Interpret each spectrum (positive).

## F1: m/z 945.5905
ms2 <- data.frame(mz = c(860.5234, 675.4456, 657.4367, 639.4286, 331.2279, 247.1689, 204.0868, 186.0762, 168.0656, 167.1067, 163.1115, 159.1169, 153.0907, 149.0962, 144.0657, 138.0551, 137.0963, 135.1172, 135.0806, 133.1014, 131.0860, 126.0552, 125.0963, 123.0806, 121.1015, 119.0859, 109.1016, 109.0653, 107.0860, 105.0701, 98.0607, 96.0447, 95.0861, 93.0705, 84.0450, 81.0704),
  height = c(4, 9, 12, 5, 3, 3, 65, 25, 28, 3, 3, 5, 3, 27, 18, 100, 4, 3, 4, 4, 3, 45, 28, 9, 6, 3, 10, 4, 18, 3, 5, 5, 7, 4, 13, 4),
  ion = c(NA, "C34H63N2O11+", NA, NA, NA, NA, "C8H14NO5+", "C8H12NO4+", "C8H10NO3+", NA, NA, "C12H15+", NA, "C10H13O+", "C6H10NO3+", "C7H8NO2+", "C9H13O+", NA, "C9H11O+", "C10H13+", NA, "C6H8NO2+", "C8H13O+", "C8H11O+", "C9H13+", NA, "C8H13+", NA, "C8H11+", NA, "C5H8NO+", "C5H6NO+", "C7H11+", "C7H9+", "C4H6NO+", NA))
Annotation: Ion C48H85N2O16+, likely [M+NH4]+ of C48H81NO16; structure open. Class: Organooxygen compounds. Elutes at 726 s.

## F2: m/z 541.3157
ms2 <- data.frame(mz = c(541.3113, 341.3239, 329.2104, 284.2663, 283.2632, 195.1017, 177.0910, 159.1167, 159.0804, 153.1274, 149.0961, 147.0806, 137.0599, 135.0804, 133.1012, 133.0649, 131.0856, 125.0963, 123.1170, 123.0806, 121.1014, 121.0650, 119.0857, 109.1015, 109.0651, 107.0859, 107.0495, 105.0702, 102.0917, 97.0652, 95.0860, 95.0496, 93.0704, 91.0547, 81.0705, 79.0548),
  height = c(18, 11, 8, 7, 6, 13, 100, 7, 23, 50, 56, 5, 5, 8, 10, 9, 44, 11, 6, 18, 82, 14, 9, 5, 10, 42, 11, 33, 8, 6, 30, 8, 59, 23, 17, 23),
  ion = c("precursor", NA, NA, NA, "C18H35O2+", "C11H15O3+", "C11H13O2+", "C12H15+", "C11H11O+", "C10H17O+", "C10H13O+", "C10H11O+", "C8H9O2+", "C9H11O+", "C10H13+", "C9H9O+", "C10H11+", "C8H13O+", "C9H15+", "C8H11O+", "C9H13+", "C8H9O+", "C9H11+", "C8H13+", "C7H9O+", "C8H11+", "C7H7O+", "C8H9+", NA, "C6H9O+", "C7H11+", "C6H7O+", "C7H9+", "C7H7+", "C6H9+", "C6H7+"))
Annotation: Tentative composition C32H45O7+. Elutes at 680 s.

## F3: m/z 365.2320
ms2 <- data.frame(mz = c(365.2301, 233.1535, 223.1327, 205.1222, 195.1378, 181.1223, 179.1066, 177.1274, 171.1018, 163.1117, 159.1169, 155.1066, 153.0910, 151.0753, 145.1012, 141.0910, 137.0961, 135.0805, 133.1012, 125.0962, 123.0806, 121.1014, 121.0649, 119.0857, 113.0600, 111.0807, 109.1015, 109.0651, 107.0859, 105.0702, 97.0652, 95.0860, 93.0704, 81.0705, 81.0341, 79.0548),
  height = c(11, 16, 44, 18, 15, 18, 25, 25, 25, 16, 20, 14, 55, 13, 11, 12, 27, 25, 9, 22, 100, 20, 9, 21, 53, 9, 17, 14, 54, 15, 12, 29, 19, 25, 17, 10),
  ion = c("precursor", "C15H21O2+", "C13H19O3+", "C13H17O2+", "C12H19O2+", "C11H17O2+", "C11H15O2+", "C12H17O+", "C9H15O3+", "C11H15O+", "C12H15+", "C9H15O2+", "C9H13O2+", "C9H11O2+", "C11H13+", "C8H13O2+", "C9H13O+", "C9H11O+", "C10H13+", "C8H13O+", "C8H11O+", "C9H13+", "C8H9O+", "C9H11+", "C6H9O2+", "C7H11O+", "C8H13+", "C7H9O+", "C8H11+", "C8H9+", "C6H9O+", "C7H11+", "C7H9+", "C6H9+", "C5H5O+", "C6H7+"))
Annotation: Ion formula C21H33O5+; adduct and structure open. Elutes at 681 s.

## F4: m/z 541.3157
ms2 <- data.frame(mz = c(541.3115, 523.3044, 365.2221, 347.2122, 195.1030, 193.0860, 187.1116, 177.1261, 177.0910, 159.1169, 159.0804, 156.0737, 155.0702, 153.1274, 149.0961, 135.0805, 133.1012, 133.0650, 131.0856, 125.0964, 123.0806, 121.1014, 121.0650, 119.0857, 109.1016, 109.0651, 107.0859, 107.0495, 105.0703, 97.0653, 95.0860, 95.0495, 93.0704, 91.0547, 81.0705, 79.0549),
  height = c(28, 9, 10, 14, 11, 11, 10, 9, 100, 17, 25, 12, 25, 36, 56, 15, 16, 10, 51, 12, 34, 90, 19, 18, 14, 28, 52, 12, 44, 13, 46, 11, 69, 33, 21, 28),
  ion = c("precursor", NA, NA, NA, NA, "C11H13O3+", "C13H15O+", NA, "C11H13O2+", "C12H15+", "C11H11O+", NA, "C8H11O3+", "C10H17O+", "C10H13O+", "C9H11O+", "C10H13+", "C9H9O+", "C10H11+", "C8H13O+", "C8H11O+", "C9H13+", "C8H9O+", "C9H11+", "C8H13+", "C7H9O+", "C8H11+", "C7H7O+", "C8H9+", "C6H9O+", "C7H11+", "C6H7O+", "C7H9+", "C7H7+", "C6H9+", "C6H7+"))
Annotation: Tentative composition C32H45O7+. Elutes at 687 s.

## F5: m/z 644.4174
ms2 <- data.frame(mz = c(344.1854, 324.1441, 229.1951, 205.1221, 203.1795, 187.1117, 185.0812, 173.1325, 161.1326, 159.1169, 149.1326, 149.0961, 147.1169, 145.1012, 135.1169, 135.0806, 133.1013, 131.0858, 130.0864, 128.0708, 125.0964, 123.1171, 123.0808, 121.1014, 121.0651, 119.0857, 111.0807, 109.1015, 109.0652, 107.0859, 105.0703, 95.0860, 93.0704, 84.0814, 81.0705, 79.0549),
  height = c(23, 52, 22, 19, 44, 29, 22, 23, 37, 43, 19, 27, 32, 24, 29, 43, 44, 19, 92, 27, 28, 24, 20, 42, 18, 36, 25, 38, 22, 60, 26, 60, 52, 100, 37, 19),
  ion = c("C20H26NO4+", "C16H22NO6+", "C17H25+", "C13H17O2+", "C15H23+", "C13H15O+", "C9H13O4+", "C13H17+", "C12H17+", "C12H15+", "C11H17+", "C10H13O+", "C11H15+", "C11H13+", "C10H15+", "C9H11O+", "C10H13+", "C10H11+", "C6H12NO2+", "C6H10NO2+", "C8H13O+", "C9H15+", "C8H11O+", "C9H13+", "C8H9O+", "C9H11+", "C7H11O+", "C8H13+", "C7H9O+", "C8H11+", "C8H9+", "C7H11+", "C7H9+", "C5H10N+", "C6H9+", "C6H7+"))
Annotation: Ion formula C37H58NO8+; adduct and structure open. Elutes at 767 s.

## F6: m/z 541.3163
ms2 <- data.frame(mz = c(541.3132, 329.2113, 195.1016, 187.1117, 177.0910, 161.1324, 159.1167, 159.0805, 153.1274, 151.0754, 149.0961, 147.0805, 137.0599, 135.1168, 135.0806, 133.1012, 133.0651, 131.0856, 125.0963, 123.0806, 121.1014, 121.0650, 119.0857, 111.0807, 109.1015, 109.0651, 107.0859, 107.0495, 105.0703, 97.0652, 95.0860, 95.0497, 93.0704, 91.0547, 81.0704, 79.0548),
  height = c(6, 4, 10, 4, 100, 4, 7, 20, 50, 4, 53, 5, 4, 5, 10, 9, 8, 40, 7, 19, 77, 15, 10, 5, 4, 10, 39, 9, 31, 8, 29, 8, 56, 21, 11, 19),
  ion = c("precursor", "C21H29O3+", "C11H15O3+", NA, "C11H13O2+", NA, "C12H15+", "C11H11O+", "C10H17O+", NA, "C10H13O+", "C10H11O+", NA, "C10H15+", "C9H11O+", "C10H13+", "C9H9O+", "C10H11+", "C8H13O+", "C8H11O+", "C9H13+", "C8H9O+", "C9H11+", "C7H11O+", "C8H13+", "C7H9O+", "C8H11+", "C7H7O+", "C8H9+", "C6H9O+", "C7H11+", "C6H7O+", "C7H9+", "C7H7+", "C6H9+", "C6H7+"))
Annotation: Tentative composition C32H45O7+. Elutes at 716 s.

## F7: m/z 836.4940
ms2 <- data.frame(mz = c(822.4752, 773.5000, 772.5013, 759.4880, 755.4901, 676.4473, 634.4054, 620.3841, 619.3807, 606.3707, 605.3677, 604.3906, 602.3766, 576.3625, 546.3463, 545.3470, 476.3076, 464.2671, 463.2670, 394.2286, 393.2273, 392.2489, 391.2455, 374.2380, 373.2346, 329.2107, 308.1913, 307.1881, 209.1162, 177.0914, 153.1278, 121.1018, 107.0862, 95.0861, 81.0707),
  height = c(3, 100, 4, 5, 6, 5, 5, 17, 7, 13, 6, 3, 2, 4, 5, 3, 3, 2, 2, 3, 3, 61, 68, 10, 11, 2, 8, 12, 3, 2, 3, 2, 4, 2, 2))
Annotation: No confident match or formula. Elutes at 779 s.

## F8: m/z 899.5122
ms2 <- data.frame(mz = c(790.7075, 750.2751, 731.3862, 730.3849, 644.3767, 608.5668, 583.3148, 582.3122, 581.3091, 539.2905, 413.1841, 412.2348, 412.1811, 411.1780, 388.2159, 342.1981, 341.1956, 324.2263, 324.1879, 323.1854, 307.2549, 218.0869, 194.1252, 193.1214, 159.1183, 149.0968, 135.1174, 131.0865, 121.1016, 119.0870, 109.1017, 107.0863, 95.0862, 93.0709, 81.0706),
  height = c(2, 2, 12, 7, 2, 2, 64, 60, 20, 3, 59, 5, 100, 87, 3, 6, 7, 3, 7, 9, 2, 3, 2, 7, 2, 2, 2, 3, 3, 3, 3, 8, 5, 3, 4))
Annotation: Unassigned. Elutes at 708 s.

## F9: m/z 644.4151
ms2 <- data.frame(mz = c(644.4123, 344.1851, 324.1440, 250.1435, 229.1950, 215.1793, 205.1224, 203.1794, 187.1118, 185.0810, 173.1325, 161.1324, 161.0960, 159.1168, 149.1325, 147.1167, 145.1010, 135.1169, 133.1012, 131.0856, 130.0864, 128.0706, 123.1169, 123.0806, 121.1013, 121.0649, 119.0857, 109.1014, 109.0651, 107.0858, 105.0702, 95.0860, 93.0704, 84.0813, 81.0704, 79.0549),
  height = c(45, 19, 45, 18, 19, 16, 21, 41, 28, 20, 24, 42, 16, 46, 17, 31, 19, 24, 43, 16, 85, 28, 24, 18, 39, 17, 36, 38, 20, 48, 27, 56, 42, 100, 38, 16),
  ion = c("precursor", NA, "C16H22NO6+", "C14H20NO3+", "C17H25+", "C16H23+", "C13H17O2+", "C15H23+", "C13H15O+", "C9H13O4+", "C13H17+", "C12H17+", "C11H13O+", "C12H15+", "C11H17+", "C11H15+", "C11H13+", "C10H15+", "C10H13+", "C10H11+", "C6H12NO2+", "C6H10NO2+", "C9H15+", "C8H11O+", "C9H13+", "C8H9O+", "C9H11+", "C8H13+", "C7H9O+", "C8H11+", "C8H9+", "C7H11+", "C7H9+", "C5H10N+", "C6H9+", "C6H7+"))
Annotation: Ion formula C37H58NO8+; adduct and structure open. Elutes at 712 s.

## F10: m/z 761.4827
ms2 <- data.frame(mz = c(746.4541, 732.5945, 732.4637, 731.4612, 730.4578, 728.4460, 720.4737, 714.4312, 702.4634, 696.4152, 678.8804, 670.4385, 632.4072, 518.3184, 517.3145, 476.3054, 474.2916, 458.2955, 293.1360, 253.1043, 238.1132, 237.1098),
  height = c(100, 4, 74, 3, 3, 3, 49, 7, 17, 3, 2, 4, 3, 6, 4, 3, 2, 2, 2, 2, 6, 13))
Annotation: Unassigned. Elutes at 835 s.

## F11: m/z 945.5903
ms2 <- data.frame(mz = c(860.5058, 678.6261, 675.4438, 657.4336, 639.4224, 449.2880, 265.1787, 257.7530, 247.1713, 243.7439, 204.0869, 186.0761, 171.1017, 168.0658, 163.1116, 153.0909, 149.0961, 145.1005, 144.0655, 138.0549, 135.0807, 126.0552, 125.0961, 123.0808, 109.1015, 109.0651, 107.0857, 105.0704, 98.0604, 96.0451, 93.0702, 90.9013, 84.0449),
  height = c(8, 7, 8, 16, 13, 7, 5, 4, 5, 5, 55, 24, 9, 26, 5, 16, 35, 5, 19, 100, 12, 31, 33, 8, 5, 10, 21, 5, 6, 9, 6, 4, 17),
  ion = c(NA, NA, "C34H63N2O11+", "C34H61N2O10+", "C34H59N2O9+", NA, NA, NA, NA, NA, "C8H14NO5+", "C8H12NO4+", "C9H15O3+", "C8H10NO3+", "C11H15O+", "C9H13O2+", "C10H13O+", "C11H13+", "C6H10NO3+", "C7H8NO2+", "C9H11O+", "C6H8NO2+", "C8H13O+", "C8H11O+", "C8H13+", "C7H9O+", "C8H11+", "C8H9+", "C5H8NO+", "C5H6NO+", "C7H9+", NA, "C4H6NO+"))
Annotation: Ion C48H85N2O16+, likely [M+NH4]+ of C48H81NO16; structure open. Class: Organooxygen compounds. Elutes at 818 s.

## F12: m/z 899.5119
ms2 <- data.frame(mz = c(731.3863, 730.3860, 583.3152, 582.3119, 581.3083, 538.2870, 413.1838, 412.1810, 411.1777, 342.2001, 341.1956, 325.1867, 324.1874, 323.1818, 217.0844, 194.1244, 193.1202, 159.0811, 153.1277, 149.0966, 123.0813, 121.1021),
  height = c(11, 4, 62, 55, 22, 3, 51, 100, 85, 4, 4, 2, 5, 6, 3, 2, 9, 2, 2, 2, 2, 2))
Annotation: Unknown. Elutes at 707 s.

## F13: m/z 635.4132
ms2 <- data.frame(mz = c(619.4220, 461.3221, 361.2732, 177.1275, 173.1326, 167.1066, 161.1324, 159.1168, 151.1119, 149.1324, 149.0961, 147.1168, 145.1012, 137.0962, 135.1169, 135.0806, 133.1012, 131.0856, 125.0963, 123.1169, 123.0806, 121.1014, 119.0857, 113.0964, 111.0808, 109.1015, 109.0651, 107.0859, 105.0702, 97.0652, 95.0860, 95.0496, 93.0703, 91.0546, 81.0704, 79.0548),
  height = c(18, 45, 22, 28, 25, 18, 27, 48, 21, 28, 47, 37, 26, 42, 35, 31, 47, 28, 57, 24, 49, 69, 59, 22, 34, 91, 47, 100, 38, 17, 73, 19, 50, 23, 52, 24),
  ion = c(NA, NA, NA, NA, "C13H17+", NA, "C12H17+", "C12H15+", NA, "C11H17+", "C10H13O+", "C11H15+", "C11H13+", NA, "C10H15+", "C9H11O+", "C10H13+", "C10H11+", "C8H13O+", "C9H15+", "C8H11O+", "C9H13+", "C9H11+", NA, NA, "C8H13+", "C7H9O+", "C8H11+", "C8H9+", "C6H9O+", "C7H11+", "C6H7O+", "C7H9+", "C7H7+", "C6H9+", "C6H7+"))
Annotation: Level 3: related to the [M+H]+ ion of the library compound, C=C(C)C(O)CCC(C)(O)C1(O)CCC2(C)C1C(OC(C)=O)CC1C3(C)CCC(OC(=O)CC(=O)O)C(C)(C)C3CCC12C, with +CH2 (+14.0157 Da). Formula C36H58O9, [M+H]+. Treat the relationship as a lead only. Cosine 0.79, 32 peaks. Elutes at 671 s.

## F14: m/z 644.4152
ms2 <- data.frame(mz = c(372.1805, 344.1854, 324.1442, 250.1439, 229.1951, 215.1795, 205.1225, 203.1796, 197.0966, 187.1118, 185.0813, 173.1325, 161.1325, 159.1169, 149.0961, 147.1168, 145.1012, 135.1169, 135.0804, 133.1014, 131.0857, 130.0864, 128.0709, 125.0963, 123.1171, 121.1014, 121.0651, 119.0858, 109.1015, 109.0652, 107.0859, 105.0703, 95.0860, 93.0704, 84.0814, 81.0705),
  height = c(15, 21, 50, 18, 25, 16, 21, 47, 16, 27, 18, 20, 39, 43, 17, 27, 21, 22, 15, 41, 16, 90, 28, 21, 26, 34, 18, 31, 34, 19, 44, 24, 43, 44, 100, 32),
  ion = c("C21H26NO5+", "C20H26NO4+", "C16H22NO6+", "C14H20NO3+", "C17H25+", "C16H23+", "C13H17O2+", "C15H23+", "C14H13O+", "C13H15O+", "C9H13O4+", "C13H17+", "C12H17+", "C12H15+", "C10H13O+", "C11H15+", "C11H13+", "C10H15+", "C9H11O+", "C10H13+", "C10H11+", "C6H12NO2+", "C6H10NO2+", "C8H13O+", "C9H15+", "C9H13+", "C8H9O+", "C9H11+", "C8H13+", "C7H9O+", "C8H11+", "C8H9+", "C7H11+", "C7H9+", "C5H10N+", "C6H9+"))
Annotation: Ion formula C37H58NO8+; adduct and structure open. Elutes at 769 s.

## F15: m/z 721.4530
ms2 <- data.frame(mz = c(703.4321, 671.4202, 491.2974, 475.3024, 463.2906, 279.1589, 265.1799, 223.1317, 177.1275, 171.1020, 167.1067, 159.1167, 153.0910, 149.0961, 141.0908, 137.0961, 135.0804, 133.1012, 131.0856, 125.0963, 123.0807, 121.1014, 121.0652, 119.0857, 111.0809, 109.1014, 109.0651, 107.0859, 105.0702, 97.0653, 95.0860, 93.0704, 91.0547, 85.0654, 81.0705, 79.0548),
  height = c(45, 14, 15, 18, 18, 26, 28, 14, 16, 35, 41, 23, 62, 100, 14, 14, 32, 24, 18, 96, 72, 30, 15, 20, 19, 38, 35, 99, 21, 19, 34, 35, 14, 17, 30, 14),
  ion = c(NA, NA, NA, NA, "C23H43O9+", "C16H23O4+", "C16H25O3+", NA, "C12H17O+", "C9H15O3+", "C10H15O2+", "C12H15+", "C9H13O2+", "C10H13O+", "C8H13O2+", "C9H13O+", "C9H11O+", "C10H13+", "C10H11+", "C8H13O+", "C8H11O+", "C9H13+", "C8H9O+", "C9H11+", "C7H11O+", "C8H13+", "C7H9O+", "C8H11+", "C8H9+", "C6H9O+", "C7H11+", "C7H9+", "C7H7+", "C5H9O+", "C6H9+", "C6H7+"))
Annotation: Ion formula C40H65O11+; adduct and structure open. Elutes at 739 s.

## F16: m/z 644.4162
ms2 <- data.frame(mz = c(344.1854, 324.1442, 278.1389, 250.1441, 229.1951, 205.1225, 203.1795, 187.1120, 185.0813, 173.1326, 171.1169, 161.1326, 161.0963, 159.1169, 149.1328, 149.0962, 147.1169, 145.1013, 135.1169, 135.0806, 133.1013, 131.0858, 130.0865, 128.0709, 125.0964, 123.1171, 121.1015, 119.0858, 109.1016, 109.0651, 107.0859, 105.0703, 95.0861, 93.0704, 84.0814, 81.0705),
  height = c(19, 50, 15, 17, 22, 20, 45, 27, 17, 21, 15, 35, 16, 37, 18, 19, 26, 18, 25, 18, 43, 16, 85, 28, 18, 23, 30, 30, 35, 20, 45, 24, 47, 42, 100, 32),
  ion = c("C20H26NO4+", "C16H22NO6+", "C15H20NO4+", "C14H20NO3+", "C17H25+", "C13H17O2+", "C15H23+", "C13H15O+", "C9H13O4+", "C13H17+", "C13H15+", "C12H17+", "C11H13O+", "C12H15+", "C11H17+", "C10H13O+", "C11H15+", "C11H13+", "C10H15+", "C9H11O+", "C10H13+", "C10H11+", "C6H12NO2+", "C6H10NO2+", "C8H13O+", "C9H15+", "C9H13+", "C9H11+", "C8H13+", "C7H9O+", "C8H11+", "C8H9+", "C7H11+", "C7H9+", "C5H10N+", "C6H9+"))
Annotation: Ion formula C37H58NO8+; adduct and structure open. Elutes at 768 s.

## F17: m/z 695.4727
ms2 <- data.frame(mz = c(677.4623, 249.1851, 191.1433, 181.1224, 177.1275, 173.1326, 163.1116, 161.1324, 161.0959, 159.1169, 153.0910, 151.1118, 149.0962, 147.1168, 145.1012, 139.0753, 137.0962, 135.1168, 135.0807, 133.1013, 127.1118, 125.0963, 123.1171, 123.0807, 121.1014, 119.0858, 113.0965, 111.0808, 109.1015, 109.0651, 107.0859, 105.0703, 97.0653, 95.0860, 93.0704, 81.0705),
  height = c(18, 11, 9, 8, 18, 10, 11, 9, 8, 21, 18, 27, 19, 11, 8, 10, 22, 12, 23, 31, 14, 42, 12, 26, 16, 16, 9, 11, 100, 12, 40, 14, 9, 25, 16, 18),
  ion = c("C39H65O9+ (loss of H2O)", "C16H25O2+", "C13H19O+", "C11H17O2+", "C12H17O+", "C13H17+", "C11H15O+", "C12H17+", "C11H13O+", "C12H15+", "C9H13O2+", "C10H15O+", "C10H13O+", "C11H15+", "C11H13+", "C8H11O2+", "C9H13O+", "C10H15+", "C9H11O+", "C10H13+", "C8H15O+", "C8H13O+", "C9H15+", "C8H11O+", "C9H13+", "C9H11+", "C7H13O+", "C7H11O+", "C8H13+", "C7H9O+", "C8H11+", "C8H9+", "C6H9O+", "C7H11+", "C7H9+", "C6H9+"))
Annotation: Tentative composition C39H67O10+. Elutes at 827 s.
Ranked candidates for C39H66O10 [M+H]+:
  CC1CC(C)C(O)(CO)OC1C1CC(C)C(C2(C)CCC(C3(C)CC(C)C4(OC(CC5CCC(C)C(C(C)C(=O)O)O5)CCC4C)O3)O2)O1 (4%)
  COC1CC(CC2CCC(C)C(C(C)C(=O)O)O2)OC2(OC(C)(C3CCC(C)(C4OC(C5OC(O)C(C)CC5C)CC4C)O3)CC2C)C1C (4%)
  CC(=CC(C)C(=O)O)CCC(O)CC1CC(O)C(C)C2(O1)OC(C)(C1CCC(C)(C3OC(C4OC(CO)C(C)CC4C)CC3C)O1)CC2C (4%)
  not listed (88%)

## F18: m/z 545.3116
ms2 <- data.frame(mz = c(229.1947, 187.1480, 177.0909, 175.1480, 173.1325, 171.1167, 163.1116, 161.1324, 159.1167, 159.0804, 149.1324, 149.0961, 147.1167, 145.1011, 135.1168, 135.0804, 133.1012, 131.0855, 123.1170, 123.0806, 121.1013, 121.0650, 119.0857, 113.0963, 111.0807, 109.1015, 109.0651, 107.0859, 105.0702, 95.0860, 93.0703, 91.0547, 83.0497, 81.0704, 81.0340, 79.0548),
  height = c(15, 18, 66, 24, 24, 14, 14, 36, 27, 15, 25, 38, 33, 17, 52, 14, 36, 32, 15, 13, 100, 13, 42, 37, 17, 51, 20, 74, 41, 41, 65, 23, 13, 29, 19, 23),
  ion = c("C17H25+", "C14H19+", "C11H13O2+", "C13H19+", "C13H17+", "C13H15+", "C11H15O+", "C12H17+", "C12H15+", "C11H11O+", "C11H17+", "C10H13O+", "C11H15+", "C11H13+", "C10H15+", "C9H11O+", "C10H13+", "C10H11+", "C9H15+", "C8H11O+", "C9H13+", "C8H9O+", "C9H11+", "C7H13O+", "C7H11O+", "C8H13+", "C7H9O+", "C8H11+", "C8H9+", "C7H11+", "C7H9+", "C7H7+", "C5H7O+", "C6H9+", "C5H5O+", "C6H7+"))
Annotation: Tentative composition C31H45O8+. Elutes at 704 s.

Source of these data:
Sample origin: Streptomyces sp. 11-1-2
Instrument: Q Exactive
Time: 14 days
Genotype: wild type
Medium: yeast extract-malt extract-starch agar
Strain: 11-1-2
Material: agar culture ethyl acetate extract
Data set: Metabolomics of plant pathogen Streptomyces sp. 11-1-2
Keywords: Streptomyces, Phytotoxin, Plant pathogen, metabolomics
